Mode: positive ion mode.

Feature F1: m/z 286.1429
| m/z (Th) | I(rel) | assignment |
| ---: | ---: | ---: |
| 112.0755 | 54 | C6H10NO+ |
| 135.0437 | 162 | C8H7O2+ |
| 143.0490 | 45 | C10H7O+ |
| 171.0438 | 65 | C11H7O2+ |
| 173.0593 | 51 | C11H9O2+ |
| 201.0542 | 1000 | C12H9O3+ (loss of C5H11N) |
| 268.2634 | 200 |  |
| 286.1432 | 478 | precursor |
Interpretation: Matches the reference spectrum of Piperine. Formula C17H19NO3, ion [M+H]+, structure O=C(C=CC=Cc1ccc2c(c1)OCO2)N1CCCCC1. Retention time: 262 s.

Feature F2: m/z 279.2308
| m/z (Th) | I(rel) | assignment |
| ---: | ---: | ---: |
| 79.0544 | 161 | C6H7+ |
| 80.9479 | 210 |  |
| 81.0699 | 997 | C6H9+ |
| 93.0699 | 251 | C7H9+ |
| 95.0854 | 1000 | C7H11+ |
| 99.0803 | 494 | C6H11O+ |
| 109.1010 | 486 | C8H13+ |
| 121.1010 | 242 | C9H13+ |
| 123.1169 | 195 | C9H15+ |
| 135.1165 | 155 | C10H15+ |
| 147.1167 | 320 | C11H15+ |
| 219.0567 | 179 |  |
| 261.2209 | 151 | C18H29O+ (loss of H2O) |
| 279.2311 | 940 | precursor |
Interpretation: The ion is C18H31O2+. Estimated probability 1.00. Retention time: 265 s.

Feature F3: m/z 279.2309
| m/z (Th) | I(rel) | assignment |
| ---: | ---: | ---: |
| 79.0543 | 171 | C6H7+ |
| 80.9478 | 344 |  |
| 81.0699 | 888 | C6H9+ |
| 93.0698 | 332 | C7H9+ |
| 95.0854 | 781 | C7H11+ |
| 99.0802 | 349 | C6H11O+ |
| 107.0850 | 206 | C8H11+ |
| 109.1011 | 443 | C8H13+ |
| 121.1011 | 302 | C9H13+ |
| 123.1167 | 285 | C9H15+ |
| 147.1169 | 231 | C11H15+ |
| 219.0570 | 241 |  |
| 261.2206 | 223 | C18H29O+ (loss of H2O) |
| 279.2314 | 1000 | precursor |
Interpretation: The ion is C18H31O2+. Estimated probability 1.00. Retention time: 248 s.

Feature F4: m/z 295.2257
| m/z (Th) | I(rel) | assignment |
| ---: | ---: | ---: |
| 79.0543 | 231 | C6H7+ |
| 81.0699 | 589 | C6H9+ |
| 90.9765 | 554 |  |
| 93.0698 | 350 | C7H9+ |
| 95.0854 | 491 | C7H11+ |
| 107.0854 | 334 | C8H11+ |
| 109.0647 | 248 | C7H9O+ |
| 109.1011 | 208 | C8H13+ |
| 119.0853 | 201 | C9H11+ |
| 121.1010 | 323 | C9H13+ |
| 135.1165 | 398 | C10H15+ |
| 205.1583 | 161 | C14H21O+ (loss of C4H10O2) |
| 259.2053 | 247 | C18H27O+ (loss of 2 H2O) |
| 277.2155 | 1000 | C18H29O2+ (loss of H2O) |
Interpretation: The ion is C18H31O3+. Estimated probability 0.99. Retention time: 260 s.

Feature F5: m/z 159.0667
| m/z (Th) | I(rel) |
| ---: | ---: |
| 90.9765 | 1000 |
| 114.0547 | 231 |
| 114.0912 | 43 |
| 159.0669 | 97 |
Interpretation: No annotation. Retention time: 233 s.

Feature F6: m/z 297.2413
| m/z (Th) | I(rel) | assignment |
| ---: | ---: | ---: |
| 79.0543 | 201 | C6H7+ |
| 81.0699 | 877 | C6H9+ |
| 93.0698 | 400 | C7H9+ |
| 95.0854 | 882 | C7H11+ |
| 97.1010 | 214 | C7H13+ |
| 99.0803 | 350 | C6H11O+ |
| 107.0854 | 213 | C8H11+ |
| 109.1010 | 429 | C8H13+ |
| 121.1011 | 464 | C9H13+ |
| 123.1166 | 232 | C9H15+ |
| 133.0646 | 661 | C9H9O+ |
| 147.1166 | 236 | C11H15+ |
| 261.2207 | 290 | C18H29O+ (loss of 2 H2O) |
| 279.2313 | 1000 | C18H31O2+ (loss of H2O) |
Interpretation: The ion is C18H33O3+. Estimated probability 1.00. Retention time: 266 s.

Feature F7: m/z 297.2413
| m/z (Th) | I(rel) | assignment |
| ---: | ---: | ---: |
| 79.0544 | 161 | C6H7+ |
| 81.0700 | 719 | C6H9+ |
| 93.0698 | 302 | C7H9+ |
| 95.0854 | 710 | C7H11+ |
| 97.1009 | 146 | C7H13+ |
| 99.0803 | 413 | C6H11O+ |
| 107.0855 | 200 | C8H11+ |
| 109.1011 | 321 | C8H13+ |
| 121.1011 | 390 | C9H13+ |
| 123.1166 | 188 | C9H15+ |
| 139.1116 | 244 | C9H15O+ |
| 147.1167 | 283 | C11H15+ |
| 261.2212 | 212 | C18H29O+ (loss of 2 H2O) |
| 279.2314 | 1000 | C18H31O2+ (loss of H2O) |
Interpretation: The ion is C18H33O3+. Estimated probability 1.00. Retention time: 247 s.

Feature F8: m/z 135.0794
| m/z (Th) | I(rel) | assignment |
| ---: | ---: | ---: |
| 91.0541 | 109 | C7H7+ (loss of C2H4O) |
| 105.0698 | 103 | C8H9+ (loss of CH2O) |
| 107.0854 | 1000 | C8H11+ (loss of CO) |
| 109.0646 | 57 | C7H9O+ (loss of C2H2) |
| 135.0802 | 124 | precursor |
Interpretation: The ion is C9H11O+. Possibly formed in the source. Estimated probability 1.00. Retention time: 267 s.

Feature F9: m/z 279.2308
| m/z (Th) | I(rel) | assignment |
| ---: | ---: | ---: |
| 79.0543 | 285 | C6H7+ |
| 80.9479 | 783 |  |
| 81.0699 | 1000 | C6H9+ |
| 93.0699 | 343 | C7H9+ |
| 95.0855 | 999 | C7H11+ |
| 107.0854 | 382 | C8H11+ |
| 109.1012 | 447 | C8H13+ |
| 121.1010 | 361 | C9H13+ |
| 123.1167 | 171 | C9H15+ |
| 147.1161 | 266 | C11H15+ |
| 149.0233 | 493 |  |
| 219.0559 | 646 |  |
| 261.2208 | 381 | C18H29O+ (loss of H2O) |
| 279.2307 | 917 | precursor |
Interpretation: The ion is C18H31O2+. Estimated probability 1.00. Retention time: 274 s.

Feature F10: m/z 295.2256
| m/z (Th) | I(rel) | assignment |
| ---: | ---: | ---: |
| 79.0542 | 198 | C6H7+ |
| 81.0698 | 490 | C6H9+ |
| 90.9765 | 857 |  |
| 93.0697 | 367 | C7H9+ |
| 95.0855 | 329 | C7H11+ |
| 107.0854 | 364 | C8H11+ |
| 109.0648 | 134 | C7H9O+ |
| 109.1010 | 195 | C8H13+ |
| 119.0854 | 177 | C9H11+ |
| 121.1011 | 292 | C9H13+ |
| 135.1165 | 378 | C10H15+ |
| 158.9638 | 258 |  |
| 259.2057 | 170 | C18H27O+ (loss of 2 H2O) |
| 277.2156 | 1000 | C18H29O2+ (loss of H2O) |
Interpretation: The ion is C18H31O3+. Estimated probability 0.99. Retention time: 235 s.

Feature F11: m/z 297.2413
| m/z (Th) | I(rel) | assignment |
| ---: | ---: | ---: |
| 81.0699 | 678 | C6H9+ |
| 93.0697 | 317 | C7H9+ |
| 95.0854 | 580 | C7H11+ |
| 99.0803 | 552 | C6H11O+ |
| 107.0854 | 179 | C8H11+ |
| 109.1010 | 273 | C8H13+ |
| 121.1009 | 464 | C9H13+ |
| 123.1166 | 186 | C9H15+ |
| 135.1165 | 171 | C10H15+ |
| 139.1115 | 227 | C9H15O+ |
| 147.1165 | 441 | C11H15+ |
| 243.2103 | 191 | C18H27+ (loss of 3 H2O) |
| 261.2207 | 355 | C18H29O+ (loss of 2 H2O) |
| 279.2311 | 1000 | C18H31O2+ (loss of H2O) |
Interpretation: The ion is C18H33O3+. Estimated probability 1.00. Retention time: 272 s.

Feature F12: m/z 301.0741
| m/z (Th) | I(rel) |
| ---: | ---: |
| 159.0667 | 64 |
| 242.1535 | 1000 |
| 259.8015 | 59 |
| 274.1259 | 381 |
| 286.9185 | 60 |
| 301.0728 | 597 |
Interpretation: No annotation. Retention time: 231 s.

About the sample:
Organism or sample type: Homo sapiens
Mass spectrometer: Q Exactive
Study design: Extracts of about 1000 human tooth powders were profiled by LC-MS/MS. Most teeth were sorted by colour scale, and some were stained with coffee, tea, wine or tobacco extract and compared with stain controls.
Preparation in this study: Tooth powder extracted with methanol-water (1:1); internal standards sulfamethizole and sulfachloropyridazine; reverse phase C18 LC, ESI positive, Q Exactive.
Sample metadata: clinical group: no disease reported; extract: methanol-water (1:1); method: C18 reverse phase, ESI positive, Q Exactive; material: tooth powder
Title: phase2 1000 teeth
Tags: Teeth, Stains
